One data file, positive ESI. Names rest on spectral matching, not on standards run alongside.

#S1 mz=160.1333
86.0965 [100](C5H12N+ (C3H6O2 lost)) 160.1335 [35](C8H18NO2+ (precursor)) 113.9637 [34] 131.9738 [18] 72.0811 [9](C4H10N+ (C4H8O2 lost))
72.9373 [7] 56.9427 [4] 117.9656 [3]
Identity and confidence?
Composition C8H18NO2+; not identified further. Confidence 0.97. Eluted at 0.4 min.

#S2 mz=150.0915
122.0965 [100](C8H12N+ (CO lost)) 150.0914 [87](C9H12NO+ (precursor)) 122.0191 [17] 99.0033 [6] 67.9353 [5]
132.0037 [4] 116.9662 [4] 129.8606 [3] 90.1018 [3]
Best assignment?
Composition C9H12NO+; not identified further. Confidence 0.99. Eluted at 2.8 min.

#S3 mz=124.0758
124.0757 [100](C7H10NO+ (precursor)) 96.0808 [80](C6H10N+ (CO lost)) 69.0339 [49](C4H5O+ (C3H5N lost)) 55.9349 [26] 97.0078 [19]
79.0546 [14](C6H7+ (CH3NO lost)) 81.0702 [11](C6H9+ (HNCO lost)) 94.0652 [10](C6H8N+ (CH2O lost)) 122.0200 [8] 83.0606 [8]
Best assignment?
Composition C7H10NO+; not identified further. Confidence 1.00. Eluted at 2.6 min.

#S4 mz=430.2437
216.1231 [100](C10H18NO4+) 159.0652 [30](C7H11O4+) 123.1167 [27](C9H15+) 430.2437 [25](C21H36NO8+ (precursor)) 115.0389 [15](C5H7O3+)
102.0914 [9](C5H12NO+) 81.0700 [9](C6H9+) 84.0809 [7](C5H10N+) 99.0438 [6](C5H7O2+) 242.1375 [5]
Which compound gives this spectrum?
Composition C21H36NO8+; not identified further. Likely class: Carboxylic acids and derivatives. Confidence 0.99. Eluted at 3.1 min.

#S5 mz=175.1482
175.1481 [100](C13H19+ (precursor)) 133.1012 [30](C10H13+ (C3H6 lost)) 119.0854 [24](C9H11+ (C4H8 lost)) 105.0699 [15](C8H9+ (C5H10 lost)) 81.0700 [14](C6H9+ (C7H10 lost))
147.1164 [14](C11H15+ (C2H4 lost)) 91.0544 [13](C7H7+ (C6H12 lost)) 95.0857 [11](C7H11+ (C6H8 lost)) 93.0699 [7](C7H9+ (C6H10 lost)) 161.2015 [6]
What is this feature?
Composition C13H19+; not identified further. Confidence 1.00. Eluted at 4.7 min.
Ranked candidates for C13H20O [M+H-H2O]+: 12% 2,5,5-trimethyl-1,3,6,7-tetrahydronaphthalen-2-ol, CC1(O)CC=C2C(=CCCC2(C)C)C1 | 3% CC1=CC2=CC(O)CC(C)(C)C2CC1 (in silico) | 85% something else

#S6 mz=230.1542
145.1011 [100](C11H13+ (C4H7NO lost)) 86.0601 [51](C4H8NO+) 117.0698 [15](C9H9+) 119.0854 [9](C9H11+) 58.0655 [3]
57.0703 [3] 62.0603 [2]
What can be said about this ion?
Composition C15H20NO+; not identified further. Confidence 0.99. Eluted at 5.2 min.

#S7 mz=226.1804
226.1803 [100](C13H24NO2+ (precursor)) 180.1746 [81](C12H22N+ (CH2O2 lost)) 163.1481 [32](C12H19+ (CH5NO2 lost)) 90.9767 [32] 81.0701 [30](C6H9+)
83.0857 [29](C6H11+) 95.0855 [20](C7H11+) 121.1014 [19](C9H13+) 107.0852 [17](C8H11+) 97.1013 [17](C7H13+)
What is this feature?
Composition C13H24NO2+; not identified further. Confidence 1.00. Eluted at 4.4 min.

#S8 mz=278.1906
278.1904 [100](C20H24N+ (precursor)) 91.0542 [49](C7H7+ benzyl/tropylium) 233.1325 [47](C18H17+ (C2H7N lost)) 105.0699 [38](C8H9+) 117.0698 [36](C9H9+)
191.0854 [19](C15H11+ (C5H13N lost)) 84.0809 [13](C5H10N+) 155.0855 [11](C12H11+) 218.1091 [9](C17H14+•) 205.1012 [8](C16H13+ (piece *C=C1c2ccccc2CCc2ccccc21))
What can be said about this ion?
[M+H]+, C20H23N, CN(C)CCC=C1c2ccccc2CCc2ccccc21, Amitriptyline [level 2]. Compound class: Dibenzocycloheptenes. Eluted at 4.4 min.

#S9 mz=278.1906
278.1899 [100](C20H24N+ (precursor)) 233.1327 [43](C18H17+ (C2H7N lost)) 91.0543 [38](C7H7+ benzyl/tropylium) 105.0701 [33](C8H9+) 80.9479 [22]
191.0852 [16](C15H11+ (C5H13N lost)) 117.0698 [15](C9H9+) 205.1005 [10](C16H13+ (piece *C=C1c2ccccc2CCc2ccccc21)) 218.1098 [9](C17H14+•) 84.0807 [9](C5H10N+)
Which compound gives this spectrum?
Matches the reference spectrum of Amitriptyline. Formula C20H23N, ion [M+H]+, structure CN(C)CCC=C1c2ccccc2CCc2ccccc21. Belongs to Benzenoids > Dibenzocycloheptenes. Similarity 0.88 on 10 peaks. Eluted at 4.8 min.

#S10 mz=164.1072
164.1071 [100](C10H14NO+ (precursor)) 86.0602 [46](C4H8NO+ (C6H6 lost)) 79.0545 [14](C6H7+ (C4H7NO lost)) 113.9636 [13] 96.0808 [11](C6H10N+ (C4H4O lost))
69.0338 [11](C4H5O+ (C6H9N lost)) 136.1122 [10](C9H14N+ (CO lost)) 131.9743 [7] 98.0600 [7](C5H8NO+ (C5H6 lost)) 90.9478 [4]
Annotation?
Composition C10H14NO+; not identified further. Confidence 0.99. Eluted at 2.6 min.

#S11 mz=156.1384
58.0656 [100](C3H8N+ (C6H10O lost)) 156.1381 [40](C9H18NO+ (precursor)) 83.0494 [15](C5H7O+ (C4H11N lost)) 74.0968 [12](C4H12N+ (C5H6O lost)) 72.9375 [11]
138.1271 [8](C9H16N+ (H2O lost)) 130.0632 [7] 114.9650 [6] 58.9036 [5]
What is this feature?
Composition C9H18NO+; not identified further. Confidence 1.00. Eluted at 0.4 min.

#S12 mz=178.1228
178.1225 [100](C11H16NO+ (precursor)) 119.0491 [66](C8H7O+ (C3H9N lost)) 58.0657 [22](C3H8N+) 91.0544 [11](C7H7+ (C4H9NO lost)) 84.0294 [5]
What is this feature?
Composition C11H16NO+; not identified further. Likely class: Benzene and substituted derivatives. Confidence 1.00. Eluted at 2.0 min.
Ranked candidates for C11H16NO [M]+: 34% (3-formylphenyl)methyl-trimethylazanium, C[N+](C)(C)Cc1cccc(C=O)c1 | 27% (2-formylphenyl)methyl-trimethylazanium, C[N+](C)(C)Cc1ccccc1C=O | 16% trimethyl(phenacyl)azanium, C[N+](C)(C)CC(=O)c1ccccc1 | 4% (4-formylphenyl)methyl-trimethylazanium, C[N+](C)(C)Cc1ccc(C=O)cc1 | 19% something else

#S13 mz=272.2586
254.2478 [100](C16H32NO+ (H2O lost)) 272.2581 [68](C16H34NO2+ (precursor)) 100.0757 [15](C5H10NO+) 104.0706 [7](C4H10NO2+) 86.0601 [7](C4H8NO+)
58.0657 [5](C3H8N+) 57.0704 [4] 85.1011 [3] 212.2372 [3] 87.0528 [2]
Which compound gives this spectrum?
Ion C16H34NO2+, likely [M+H]+ of C16H33NO2; structure open. Confidence 0.79. Eluted at 5.2 min.
Ranked candidates for C16H33NO2 [M+H]+: 11% CCCCCCCCCCCCN1CCOC(O)C1 (in silico) | 89% something else

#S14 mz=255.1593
195.1377 [100](C12H19O2+ (C2H4O2 lost)) 109.1012 [17](C8H13+) 139.0752 [14](C8H11O2+) 151.1483 [11](C11H19+) 149.1329 [10](C11H17+)
167.1431 [9](C11H19O+ (C3H4O3 lost)) 137.0960 [7](C9H13O+) 125.0959 [6](C8H13O+) 57.0703 [6](C4H9+) 193.1581 [6](C13H21O+ (CH2O3 lost))
What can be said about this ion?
Composition C14H23O4+; not identified further. Confidence 0.99. Eluted at 4.8 min.

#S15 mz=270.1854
159.1169 [100](C12H15+) 185.1325 [83](C14H17+ (C4H7NO lost)) 98.0602 [31](C5H8NO+) 129.0698 [18](C10H9+) 157.1013 [14](C12H13+)
112.0757 [10](C6H10NO+) 143.0860 [8](C11H11+) 131.0859 [8](C10H11+) 225.8306 [5] 236.0201 [4]
Identity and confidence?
Ion C18H24NO+, likely [M+H]+ of C18H23NO; structure open. Confidence 0.84. Eluted at 4.9 min.
Ranked candidates for C18H23NO [M+H]+: 50% CC1C2Cc3ccccc3C1(C)CCN2C(=O)C1CC1 | 3% Cc1cccc2c1C1(C)CCN3C(=O)CCC3C1CC2 | 3% Cc1ccc2c(c1)C1(C)CCN3C(=O)CCC3C1CC2 | 44% something else

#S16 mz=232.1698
232.1696 [100](C15H22NO+ (precursor)) 119.0855 [35](C9H11+) 98.0600 [15](C5H8NO+) 126.0915 [14](C7H12NO+) 86.0603 [9](C4H8NO+)
147.1167 [3](C11H15+ (C4H7NO lost)) 91.0543 [2](C7H7+) 100.0759 [2](C5H10NO+) 70.0654 [1](C4H8N+) 71.0494 [1]
What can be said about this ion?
Composition C15H22NO+; not identified further. Likely class: Benzene and substituted derivatives. Confidence 1.00. Eluted at 5.2 min.

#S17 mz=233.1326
233.1326 [100](C18H17+ (precursor)) 91.0543 [47](C7H7+) 105.0699 [26](C8H9+) 117.0699 [21](C9H9+) 191.0854 [17](C15H11+ (C3H6 lost))
218.1092 [14](C17H14+•) 205.1012 [14](C16H13+ (C2H4 lost)) 155.0855 [10](C12H11+ (C6H6 lost)) 178.0777 [4] 204.0935 [4]
Identity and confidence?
Composition C18H17+; not identified further. Confidence 1.00. Eluted at 4.4 min.

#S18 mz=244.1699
244.1697 [100](C16H22NO+ (precursor)) 138.0913 [21](C8H12NO+) 72.0811 [7](C4H10N+) 98.0599 [5](C5H8NO+) 58.9967 [4]
Which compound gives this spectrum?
Composition C16H22NO+; not identified further. Confidence 0.99. Eluted at 5.2 min.

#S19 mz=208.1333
149.0597 [100](C9H9O2+ (C3H9N lost)) 208.1331 [64](C12H18NO2+ (precursor)) 84.9597 [12] 184.9690 [9] 107.0492 [7](C7H7O+)
60.0811 [6](C3H10N+) 58.0656 [6](C3H8N+)
What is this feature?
Composition C12H18NO2+; not identified further. Confidence 1.00. Eluted at 0.3 min.

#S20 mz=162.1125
162.1125 [100](C7H16NO3+ (precursor)) 86.0965 [30](C5H12N+ (C2H4O3 lost)) 130.0863 [10](C6H12NO2+ (CH4O lost)) 90.0913 [9](C4H12NO+ (C3H4O2 lost)) 58.0656 [7](C3H8N+)
144.1018 [6](C7H14NO2+ (H2O lost)) 145.1099 [5] 100.1121 [5](C6H14N+ (CH2O3 lost)) 72.0810 [3](C4H10N+ (C3H6O3 lost)) 84.9599 [3]
Annotation?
Composition C7H16NO3+; not identified further. Confidence 1.00. Eluted at 0.3 min.

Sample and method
Source given for the study: environmental samples
Acquired on: Q Exactive
Sample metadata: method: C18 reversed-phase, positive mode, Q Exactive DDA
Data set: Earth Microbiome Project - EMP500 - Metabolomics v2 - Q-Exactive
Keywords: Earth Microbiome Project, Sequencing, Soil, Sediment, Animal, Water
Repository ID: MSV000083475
